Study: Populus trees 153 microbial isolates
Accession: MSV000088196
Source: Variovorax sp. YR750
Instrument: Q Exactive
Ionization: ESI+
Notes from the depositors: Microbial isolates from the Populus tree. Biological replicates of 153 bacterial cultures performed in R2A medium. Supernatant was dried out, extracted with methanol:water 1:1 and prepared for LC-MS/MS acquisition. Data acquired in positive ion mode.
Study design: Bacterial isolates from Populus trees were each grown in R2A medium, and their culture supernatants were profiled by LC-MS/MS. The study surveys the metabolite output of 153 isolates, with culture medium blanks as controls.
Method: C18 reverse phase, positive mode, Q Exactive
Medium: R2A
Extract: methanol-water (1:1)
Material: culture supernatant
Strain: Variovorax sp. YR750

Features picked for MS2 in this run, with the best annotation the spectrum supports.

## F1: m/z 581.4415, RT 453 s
109.101  0.07 C8H13+
111.081  0.06 C7H11O+
163.148  0.09 C12H19+
177.128  0.08 C12H17O+
205.123  0.21 C13H17O2+
221.117  0.11 C13H17O3+
223.133  1.00 C13H19O3+
237.149  0.71 C14H21O3+
249.185  0.07 C16H25O2+
277.180  0.15 C17H25O3+
Interpretation: Formula C34H60O7 ([M+H]+), rings plus double bonds: 5. No structure assigned.

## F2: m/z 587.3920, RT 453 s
123.081  0.04 C8H11O+
223.133  0.06 C13H19O3+
281.136  0.68 C13H22NaO5+
282.140  0.06
329.245  0.21 C20H34NaO2+
330.249  0.04
587.392  1.00 C33H56NaO7+ (precursor)
Interpretation: Composition C33H56NaO7+; not identified further. This ion alone may not settle the call.

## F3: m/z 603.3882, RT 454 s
275.198  0.03 C16H28NaO2+
279.121  0.06 C13H20NaO5+
333.168  0.12 C17H26NaO5+
347.256  0.05 C20H36NaO3+
351.178  0.07 C17H28NaO6+
567.366  0.05
585.377  0.61 C33H54NaO7+ (loss of H2O)
586.380  0.12
603.387  1.00 C33H56NaO8+ (precursor)
Interpretation: C33H56NaO8+; most likely C33H56O8 as [M+Na]+. No structure assigned.

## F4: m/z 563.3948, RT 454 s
161.133  0.13 C12H17+
175.112  0.16 C12H15O+
193.122  0.12 C12H17O2+
203.107  0.48 C13H15O2+
217.195  0.20 C16H25+
221.118  1.00 C13H17O3+
233.154  0.14 C15H21O2+
235.206  0.41 C16H27O+
253.216  0.15 C16H29O2+
275.164  0.14 C17H23O3+
Interpretation: Composition C33H55O7+; not identified further.

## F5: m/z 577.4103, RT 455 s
147.081  0.11 C10H11O+
161.096  0.05 C11H13O+
175.112  0.13 C12H15O+
203.107  0.14 C13H15O2+
209.117  0.05 C12H17O3+
217.195  0.05 C16H25+
221.118  0.15 C13H17O3+
235.133  1.00 C14H19O3+
235.206  0.09 C16H27O+
236.136  0.09
Interpretation: Composition C34H57O7+; not identified further.

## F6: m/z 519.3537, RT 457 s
107.086  0.04 C8H11+
135.117  0.35 C10H15+
153.128  1.00 C10H17O+
154.131  0.06
171.138  0.20 C10H19O2+
185.154  0.61 C11H21O2+
186.157  0.04
Interpretation: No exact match. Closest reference: Rha-C10-C10, CCCCCCCC(CC(=O)O)OC(=O)CC(CCCCCCC)OC1OC(C)C(O)C(O)C1O ([M+H]+ 505.3371), shifted by +14.0157 (+CH2). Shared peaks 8, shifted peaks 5. Ion C27H51O9+, neutral C27H50O9. Reads as one more CH2 (methylated form or homolog). The scaffold is a hypothesis.

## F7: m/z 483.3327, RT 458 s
107.086  0.06 C8H11+
109.101  0.04 C8H13+
111.044  1.00 C6H7O2+
135.117  0.48 C10H15+
153.128  0.96 C10H17O+
154.131  0.06
171.138  0.10 C10H19O2+
185.154  0.41 C11H21O2+
Interpretation: Composition C27H47O7+; not identified further. Class: Fatty Acyls.

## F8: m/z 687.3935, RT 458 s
211.131  0.01 C10H20NaO3+
315.105  0.10 C12H20NaO8+
316.108  0.01
333.116  0.02 C12H22NaO9+
395.277  0.03 C21H40NaO5+
503.247  0.09 C22H40NaO11+
504.250  0.01
541.335  0.02 C27H50NaO9+
619.418  0.01
687.393  1.00 C33H60NaO13+ (precursor)
Interpretation: C33H60NaO13+; most likely C33H60O13 as [M+Na]+. No structure assigned.
Candidates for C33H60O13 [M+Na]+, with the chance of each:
  0.14 CCCCCCCCC(CC(=O)O)OC(=O)CC(CCCCCCC)OC1OC(C)C(O)C(O)C1OC1OC(C)C(O)C(O)C1O (in silico)
  0.05 CCCCCCCC(CC(=O)OC)OC(=O)CC(CCCCCCC)OC1OC(C)C(O)C(O)C1OC1OC(C)C(O)C(O)C1O (in silico)
  0.81 not listed

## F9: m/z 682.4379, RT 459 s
111.044  0.08 C6H7O2+
117.055  0.11 C5H9O3+
129.055  0.19 C6H9O3+
135.117  0.27 C10H15+
153.128  1.00 C10H17O+
163.060  0.25 C6H11O5+
171.138  0.36 C10H19O2+
185.154  0.97 C11H21O2+
186.157  0.06
203.164  0.14 C11H23O3+
Interpretation: C33H64NO13+; most likely C33H60O13 as [M+NH4]+. No structure assigned.

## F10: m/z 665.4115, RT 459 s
111.044  0.10 C6H7O2+
129.055  0.10 C6H9O3+
135.117  0.33 C10H15+
153.055  0.07 C8H9O3+
153.128  1.00 C10H17O+
171.138  0.23 C10H19O2+
185.154  0.69 C11H21O2+
239.092  0.12 C12H15O5+
275.113  0.07 C12H19O7+
293.123  0.06 C12H21O8+
Interpretation: Composition C33H61O13+; not identified further.

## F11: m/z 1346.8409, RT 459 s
111.044  0.05 C6H7O2+
129.055  0.11 C6H9O3+
135.117  0.15 C10H15+
153.128  0.68 C10H17O+
163.060  0.16 C6H11O5+
171.138  0.43 C10H19O2+
185.154  1.00 C11H21O2+
203.164  0.22 C11H23O3+
239.092  0.07 C12H15O5+
293.124  0.05 C12H21O8+
Interpretation: C66H124NO26+; most likely C33H60O13 as [2M+NH4]+. No structure assigned. This ion alone may not settle the call.

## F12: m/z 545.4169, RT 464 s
118.123  1.00 C6H16NO+
153.127  0.30 C10H17O+
169.134  0.34 C9H17N2O+
212.165  0.31 C12H22NO2+
240.160  0.46 C13H22NO3+
321.254  0.81
322.257  0.11
339.265  0.27 C19H35N2O3+
509.395  0.50 C29H53N2O5+ (loss of 2 H2O)
510.398  0.11
Interpretation: C29H57N2O7+; most likely C29H56N2O7 as [M+H]+. No structure assigned.

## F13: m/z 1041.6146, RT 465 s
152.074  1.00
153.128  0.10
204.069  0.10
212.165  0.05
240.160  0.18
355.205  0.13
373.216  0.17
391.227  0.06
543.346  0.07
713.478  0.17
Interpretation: Unassigned.

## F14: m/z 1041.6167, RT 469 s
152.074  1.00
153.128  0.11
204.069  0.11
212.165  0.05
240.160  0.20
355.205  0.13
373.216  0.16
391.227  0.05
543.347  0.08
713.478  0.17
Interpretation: No confident match or formula.

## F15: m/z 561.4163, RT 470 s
109.065  0.11 C7H9O+
111.081  0.10 C7H11O+
123.081  0.13 C8H11O+
147.117  0.16 C11H15+
161.133  0.11 C12H17+
205.123  0.18 C13H17O2+
217.195  0.10 C16H25+
235.206  0.14 C16H27O+
237.149  1.00 C14H21O3+
267.196  0.10 C16H27O3+
Interpretation: Composition C34H57O6+; not identified further.

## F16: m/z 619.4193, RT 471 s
275.199  0.04 C16H28NaO2+
295.152  0.07 C14H24NaO5+
347.256  0.05 C20H36NaO3+
349.199  0.08 C18H30NaO5+
367.209  0.06 C18H32NaO6+
601.408  0.35 C34H58NaO7+ (loss of H2O)
602.411  0.08
619.419  1.00 C34H60NaO8+ (precursor)
Interpretation: C34H60NaO8+; most likely C34H60O8 as [M+Na]+. No structure assigned.

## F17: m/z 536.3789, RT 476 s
129.055  0.05 C6H9O3+
135.117  0.25 C10H15+
153.128  1.00 C10H17O+
154.131  0.05
171.138  0.29 C10H19O2+
185.154  0.87 C11H21O2+
186.157  0.06
203.164  0.08 C11H23O3+
Interpretation: C27H54NO9+; most likely C27H50O9 as [M+NH4]+. No structure assigned. Class: Fatty Acyls.

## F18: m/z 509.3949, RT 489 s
118.123  0.07 C6H16NO+
135.117  0.05 C10H15+
153.128  0.75 C10H17O+
169.134  0.52 C9H17N2O+
222.149  0.05 C13H20NO2+
321.254  1.00 C19H33N2O2+
322.257  0.12
339.265  0.15 C19H35N2O3+
491.385  0.44 C29H51N2O4+ (loss of H2O)
492.388  0.09
Interpretation: Composition C29H53N2O5+; not identified further.

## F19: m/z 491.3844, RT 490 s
135.117  0.07 C10H15+
153.128  0.82 C10H17O+
154.131  0.06
169.134  0.68 C9H17N2O+
303.243  0.05 C19H31N2O+
321.254  1.00 C19H33N2O2+
322.257  0.11
339.265  0.05 C19H35N2O3+
491.385  0.21 C29H51N2O4+ (precursor)
Interpretation: Composition C29H51N2O4+; not identified further. This ion alone may not settle the call.

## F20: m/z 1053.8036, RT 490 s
118.123  0.70 C6H16NO+
153.128  0.38 C10H17O+
169.134  0.11 C9H17N2O+
212.165  0.14 C12H22NO2+
240.160  0.37 C13H22NO3+
270.243  0.09 C16H32NO2+
321.254  0.52 C19H33N2O2+
339.265  0.18 C19H35N2O3+
491.385  1.00 C29H51N2O4+
492.388  0.15
Interpretation: Composition C58H109N4O12+; not identified further. Class: Carboxylic acids and derivatives.
